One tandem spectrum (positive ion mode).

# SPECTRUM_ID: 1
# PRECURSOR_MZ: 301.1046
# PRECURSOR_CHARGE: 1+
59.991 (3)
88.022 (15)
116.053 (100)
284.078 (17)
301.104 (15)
Fragments: 284.078 C13H18NO2S2+, 116.053 C5H10NS+. Ion C13H21N2O2S2+, likely [M+H]+ of C13H20N2O2S2; structure open. It comes off at 540 s.
Ranked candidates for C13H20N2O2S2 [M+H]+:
- CCN(CC)C(=S)Nc1scc(C(C)C)c1C(=O)O, p=0.25
- CC(C)Cc1nc(C2CSCCN2C)sc1C(=O)O, p=0.04
- none of these, p=0.71

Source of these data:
Sample origin: Piper methysticum
Acquired on: Q Exactive
Strain: Honokane
Material: leaf
Project: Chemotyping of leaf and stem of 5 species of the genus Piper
